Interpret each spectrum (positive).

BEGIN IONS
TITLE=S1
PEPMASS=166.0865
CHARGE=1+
84.9607 8
91.0358 3
119.0442 6
120.0810 100 C8H10N+
121.0806 4
123.0426 19
123.0647 5
124.0838 10
125.9887 7
131.0475 8
132.8931 4
145.0004 4
146.9635 4
149.0646 4
149.0916 4
151.0246 2
166.0868 56 C9H12NO2+ precursor
END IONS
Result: Likely formula C9H11NO2 ([M+H]+, ion C9H12NO2+). tR 34 s.
Possible structures (probability): Phenylalanine, NC(Cc1ccccc1)C(=O)O as [M+H]+, p=29% | Cinnamic acid, O=C(O)C=Cc1ccccc1 as [M+NH4]+, p=9% | none of these, p=62%

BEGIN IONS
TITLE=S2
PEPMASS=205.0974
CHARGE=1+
115.0525 1
117.0566 2
118.0645 8 C8H8N+
130.0643 2 C9H8N+
132.0811 3 C9H10N+
133.0838 1
142.0648 2 C10H8N+
143.0733 4
144.0805 8 C10H10N+
146.0596 29 C9H8NO+
147.0629 4
159.0907 6 C10H11N2+
170.0586 3 C11H8NO+
188.0709 100 C11H10NO2+
189.0741 13
205.0971 17 C11H13N2O2+ precursor
END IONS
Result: [M+H]+ of Tryptophan (C11H12N2O2); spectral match. NC(Cc1c[nH]c2ccccc12)C(=O)O Alternative with the same formula: O=C(O)CNCc1c[nH]c2ccccc12. tR 90 s.

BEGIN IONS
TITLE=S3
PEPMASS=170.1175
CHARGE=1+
83.0850 6 C6H11+
93.0686 7 C7H9+
95.0160 4
95.0884 4
97.0991 8
107.0864 9
109.0650 12 C7H9O+
109.0988 4
111.0431 5 C6H7O2+
124.1118 7 C8H14N+
125.0951 15 C8H13O+
130.0449 4
133.0341 4
135.0811 11
142.1199 9
145.9864 4
146.9951 5
147.0470 5
148.0257 4
152.1073 28 C9H14NO+
153.0911 20 C9H13O2+
170.1181 100 C9H16NO2+ precursor
END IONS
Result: Ion formula C9H16NO2+; adduct and structure open. tR 130 s.
Possible structures (probability): 8-amino-7-oxononanoic acid, CC(N)C(=O)CCCCCC(=O)O as [M+H-H2O]+, p=14% | 9-amino-9-oxononanoic acid, NC(=O)CCCCCCCC(=O)O as [M+H-H2O]+, p=7% | 4-(aminomethylidene)-2,2,5,5-tetramethyloxolan-3-one, CC1(C)OC(C)(C)C(=CN)C1=O as [M+H]+, p=6% | 1-(aminomethyl)-5-methyl-8-oxabicyclo[3.2.1]octan-3-one, CC12CCC(CN)(CC(=O)C1)O2 as [M+H]+, p=4% | none of these, p=69%

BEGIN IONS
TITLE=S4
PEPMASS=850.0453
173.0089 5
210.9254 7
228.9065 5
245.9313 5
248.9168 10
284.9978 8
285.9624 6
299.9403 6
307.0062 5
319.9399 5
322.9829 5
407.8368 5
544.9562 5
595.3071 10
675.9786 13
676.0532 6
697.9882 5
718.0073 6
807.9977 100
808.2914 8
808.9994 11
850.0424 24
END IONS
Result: Not annotated. tR 158 s.

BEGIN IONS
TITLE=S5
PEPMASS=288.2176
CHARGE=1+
80.9505 2
85.0277 25 C4H5O2+
101.0583 3
127.1101 2
140.9586 2
158.9712 2
160.0111 2
161.0168 2
165.0638 2
174.0376 1
179.0017 2
195.0963 2
201.9644 1
202.1055 4
215.0213 2
229.1449 11
229.2145 2 C14H29O2+
239.1079 2
240.1112 2
249.1945 1
281.0395 2
288.2177 100 C15H30NO4+ precursor
END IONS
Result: Ion formula C15H30NO4+; adduct and structure open. tR 224 s.

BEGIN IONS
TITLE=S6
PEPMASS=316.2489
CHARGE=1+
82.9449 1
85.0275 20 C4H5O2+
85.0989 1
86.0296 2
123.1176 1
136.0893 1
141.9728 1
144.1015 3 C7H14NO2+
155.1418 2 C10H19O+
165.0958 1
173.0965 1
184.0768 1
196.9095 1
256.9417 1
257.1748 9 C14H25O4+
277.9933 1
292.1048 1
294.9385 1
294.9720 1
296.7573 1
316.2488 100 C17H34NO4+ precursor
END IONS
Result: Lipid: CAR 10:0 (C17H33NO4, [M+H]+). tR 292 s.

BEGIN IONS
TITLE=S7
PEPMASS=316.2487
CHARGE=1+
85.0277 25 C4H5O2+
96.0865 1
103.0407 2
109.1054 2
115.0477 1
144.1043 2
155.1408 3
165.9032 2
182.8655 1
199.9896 1
212.2302 1
215.1500 1
224.9351 2
240.2545 1
244.9960 2
255.1324 1
257.1693 3
275.9624 1
297.1622 1
298.2029 1
302.2045 1
316.2488 100 C17H34NO4+ precursor
END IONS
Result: Ion formula C17H34NO4+; adduct and structure open. Class: Fatty Acyls. tR 293 s.

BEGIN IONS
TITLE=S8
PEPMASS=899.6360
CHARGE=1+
76.0381 14 C2H6NO2+
149.1374 16
151.0703 15 C4H11N2O4+
176.1133 13
213.1617 18
231.1656 12
257.1911 20
292.0854 13
369.8725 12
414.2975 100 C26H40NO3+
414.7764 13
415.3027 39
432.3124 88 C29H40N2O+•
433.3159 20
450.3177 15
451.3225 18 C33H41N+•
494.2924 16 C23H44NO10+
602.1177 14
647.1688 15
809.4967 18
859.7910 20
894.5007 16
END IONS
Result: Ion formula C52H87N2O10+; adduct and structure open. tR 334 s.

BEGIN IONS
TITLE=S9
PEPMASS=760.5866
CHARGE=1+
104.1069 6 C5H14NO+
115.9619 8
124.9964 6
184.0722 100 C5H15NO4P+
185.0765 10
199.0775 7
217.8452 6
228.1326 6
266.2714 7
303.8987 5
345.2210 6 C25H29O+
457.1580 5
464.8421 6
475.1229 6
475.1729 14
530.2885 6
577.9852 6
579.9554 6
647.3594 7
662.9476 5
755.8448 9
760.5845 32 C42H83NO8P+ precursor
END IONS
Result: PC 34:1, C42H82NO8P, [M+H]+; phosphatidylcholine by its class-specific fragments. tR 370 s.

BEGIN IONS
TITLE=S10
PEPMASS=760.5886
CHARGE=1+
86.0938 9
104.0984 7
120.0809 8 C8H10N+
124.9967 7
158.9072 8
181.0662 9
183.8146 9
184.0733 100 C5H15NO4P+
185.0766 9
185.1724 7
203.0241 10
268.1446 8
280.1320 11 C18H18NO2+
281.0248 7
287.1146 7
301.1499 7
327.1588 7 C20H23O4+
437.1930 34
475.1844 9
550.0726 7
676.0217 8
758.5885 7
END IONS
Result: Lipid: PC 34:1 (C42H82NO8P, [M+H]+). Sum composition; the individual chains are not resolved. tR 370 s.

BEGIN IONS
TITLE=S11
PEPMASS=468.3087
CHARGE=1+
86.0958 5 C5H12N+
91.0572 1
104.1072 29 C5H14NO+
124.9988 7 C2H6O4P+
126.0070 1
127.0031 1
152.9681 1
184.0741 63
185.0799 3
234.9295 1
268.9778 2
277.0184 1
285.2466 2
391.2346 1
396.9662 1
407.0367 1
430.3044 2
450.3033 5
451.2838 2
458.3788 1
466.2754 1
468.3098 100 C22H47NO7P+ precursor
END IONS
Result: [M+H]+ of LPC 14:0, C22H46NO7P (rule-based lipid annotation). tR 386 s.

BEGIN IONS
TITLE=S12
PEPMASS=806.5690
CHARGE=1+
86.0965 31 C5H12N+
96.0589 12
134.9152 10
169.0917 15
182.0838 12
184.0733 100 C5H15NO4P+
186.0750 10
212.1339 10
222.1628 12
231.9768 10
235.1192 10 C13H17NO3+•
327.0425 12
337.1000 17
345.1812 13 C17H30O5P+
385.0076 12
496.2671 15
550.3297 12 C30H49NO6P+
591.4275 10
630.9821 17
761.6990 13
804.9658 13
806.5760 35 C46H81NO8P+ precursor
END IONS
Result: Fragments are those of a phosphatidylcholine. Mass fits PC 38:6, C46H80NO8P, as [M+H]+. tR 389 s.

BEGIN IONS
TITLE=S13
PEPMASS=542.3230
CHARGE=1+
86.0960 15 C5H12N+
95.0091 8
104.1069 58 C5H14NO+
166.0602 9
184.0739 88
185.0729 14
232.9994 9 C11H6O4P+
251.0854 7 C20H11+
298.9361 8
365.0648 8
406.9896 8
453.9532 10
480.9918 8
498.4922 32
498.6739 8
501.9838 9
507.4950 42
507.9973 30
524.4194 7
525.3168 14
535.1213 8
542.3246 100 C28H49NO7P+ precursor
END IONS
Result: Level 3: LPC 20:5 | C28H48NO7P | [M+H]+. The chain is known only by its carbons and double bonds. tR 397 s.

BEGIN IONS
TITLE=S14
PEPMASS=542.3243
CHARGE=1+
104.1080 24
123.0830 3
124.9983 6
136.0355 3
184.0730 50 C5H15NO4P+
258.0660 4
277.0307 4
339.9823 4
388.0905 3
432.9915 4
498.4944 18
498.9914 3
499.2072 6
504.7699 3
507.4991 10
507.9725 4
512.7220 3
516.9301 3
523.5479 4
524.3261 4
525.3073 4
542.3257 100 C28H49NO7P+ precursor
END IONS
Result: Fragments are those of a lysophosphatidylcholine. Mass fits LPC 20:5, C28H48NO7P, as [M+H]+. tR 397 s.

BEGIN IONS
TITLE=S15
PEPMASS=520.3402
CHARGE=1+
86.0943 1
104.1055 2
125.0001 7 C2H6O4P+
166.0618 1
184.0729 100 C5H15NO4P+
185.0758 7
186.0785 3
337.2763 1
502.3249 2
520.3409 51 C26H51NO7P+ precursor
END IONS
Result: lysophosphatidylcholine; LPC 18:2; C26H50NO7P; [M+H]+. The chain is known only by its carbons and double bonds. tR 411 s.

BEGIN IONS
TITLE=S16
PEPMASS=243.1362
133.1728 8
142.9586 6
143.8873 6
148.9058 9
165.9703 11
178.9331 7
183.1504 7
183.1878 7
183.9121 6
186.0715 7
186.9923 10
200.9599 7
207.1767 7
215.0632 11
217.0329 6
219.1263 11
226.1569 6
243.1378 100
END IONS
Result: No confident match or formula. tR 412 s.

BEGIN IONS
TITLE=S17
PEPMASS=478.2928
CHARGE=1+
98.9868 3
109.1004 7 C8H13+
110.1045 4
123.0776 3
156.0089 4
184.0649 6
198.0529 7 C5H13NO5P+
216.0643 9 C12H10NO3+
245.2312 7
256.2338 4
263.2254 5
264.2462 5
307.2790 7
337.2747 58
338.2795 41 C17H41NO3P+
406.1891 4
417.2352 7
460.2088 4
460.2816 26 C23H43NO6P+
461.2775 6
462.2809 4
478.2938 100 C23H45NO7P+ precursor
END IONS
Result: lysophosphatidylethanolamine; LPE 18:2; C23H44NO7P; [M+H]+. tR 418 s.

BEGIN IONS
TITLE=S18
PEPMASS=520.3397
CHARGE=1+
86.0958 2 C5H12N+
104.1065 24 C5H14NO+
105.1095 1
124.9991 6 C2H6O4P+
166.0623 1
184.0732 52 C5H15NO4P+
185.0764 3
258.1113 1
337.2730 1
502.3288 4 C26H49NO6P+
503.3323 1
520.3408 100 C26H51NO7P+ precursor
END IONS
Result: Fragments are those of a lysophosphatidylcholine. Mass fits LPC 18:2, C26H50NO7P, as [M+H]+. tR 421 s.

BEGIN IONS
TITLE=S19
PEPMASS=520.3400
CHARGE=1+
86.0957 3 C5H12N+
104.1066 23 C5H14NO+
105.1096 1
124.9997 4 C2H6O4P+
166.0614 1
184.0735 51 C5H15NO4P+
185.0764 3
258.1101 1
337.2721 1
502.3298 4 C26H49NO6P+
503.3335 1
520.3405 100 C26H51NO7P+ precursor
END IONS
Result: LPC 18:2, C26H50NO7P, [M+H]+; lysophosphatidylcholine by its class-specific fragments. tR 422 s.

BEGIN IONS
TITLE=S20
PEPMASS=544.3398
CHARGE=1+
86.0963 4 C5H12N+
104.1066 31 C5H14NO+
105.1091 2
124.9992 7 C2H6O4P+
166.0623 1
184.0737 62 C5H15NO4P+
185.0759 4
258.1073 1
483.2482 2
484.2539 1
498.4959 2
499.0140 1
507.5000 1
507.9971 1
526.3295 5 C28H49NO6P+
527.3318 1
542.3242 6
544.3401 100 C28H51NO7P+ precursor
END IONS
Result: lysophosphatidylcholine; LPC 20:4; C28H50NO7P; [M+H]+. tR 423 s.

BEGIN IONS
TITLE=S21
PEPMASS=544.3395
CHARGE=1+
86.0968 5 C5H12N+
104.1068 25 C5H14NO+
105.1093 2
124.9980 5
166.0599 2
184.0730 64 C5H15NO4P+
185.0748 5
194.9468 1
247.9345 1
258.1096 1
380.9078 1
483.2473 2
498.4938 4
507.5060 4
508.0002 2
516.5021 1
520.5151 1
526.3311 7
526.5219 1
527.3354 1
542.3254 6
544.3416 100 C28H51NO7P+ precursor
END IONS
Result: [M+H]+ of LPC 20:4, C28H50NO7P (rule-based lipid annotation). The chain is known only by its carbons and double bonds. tR 424 s.

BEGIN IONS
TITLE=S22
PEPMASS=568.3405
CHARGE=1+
86.0947 13
90.9731 2
104.1070 37 C5H14NO+
124.9984 22
161.0544 3
166.0707 3
183.8137 3
184.0727 100 C5H15NO4P+
185.0753 14
213.1650 3
240.1118 4
258.1059 3
327.0108 4
458.6897 5
507.2505 9
508.2577 3
520.0297 3
522.8688 2
551.2295 2
564.3521 3
566.3235 17
568.3406 100 C30H51NO7P+ precursor
END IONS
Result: Lipid: LPC 22:6 (C30H50NO7P, [M+H]+). tR 424 s.

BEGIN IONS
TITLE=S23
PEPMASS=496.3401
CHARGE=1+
86.0960 2
124.9989 5 C2H6O4P+
184.0734 100 C5H15NO4P+
185.0768 6
478.3304 2
496.3408 41 C24H51NO7P+ precursor
END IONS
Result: Ion formula C24H51NO7P+; adduct and structure open. Class: Glycerophospholipids. tR 428 s.

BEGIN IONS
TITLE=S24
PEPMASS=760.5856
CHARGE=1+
86.0969 2
125.0005 9
141.0884 1
164.0358 1
184.0735 100 C5H15NO4P+
185.0767 6
253.1689 1
278.1851 1
326.8528 1
430.1262 1
475.7878 1
501.2971 1
501.9494 1
547.2242 1
562.8062 1
692.7520 2
719.3715 1
756.4213 2
757.5583 2
758.5659 5
758.7527 2
760.5864 46 C42H83NO8P+ precursor
END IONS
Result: Level 3: PC 34:1 | C42H82NO8P | [M+H]+. tR 433 s.

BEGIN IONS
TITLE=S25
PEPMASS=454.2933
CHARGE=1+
123.1113 14
133.9871 13
135.0061 12
209.0408 14
209.1468 14
269.0484 11
282.2913 12
285.0951 12
313.2744 100
314.2155 15
314.2830 36
354.2160 11
364.0497 12
381.1768 16
393.2406 12 C19H38O6P+
393.9464 14
400.2723 13
435.1925 12
436.0380 13
436.2734 16
441.0073 16
454.2955 81 C21H45NO7P+ precursor
END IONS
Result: Lipid: LPE 16:0 (C21H44NO7P, [M+H]+). tR 435 s.

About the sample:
Instrument: maXis 4G
Run type: blank
Data set: Nobel twin study blood plasma
Accession: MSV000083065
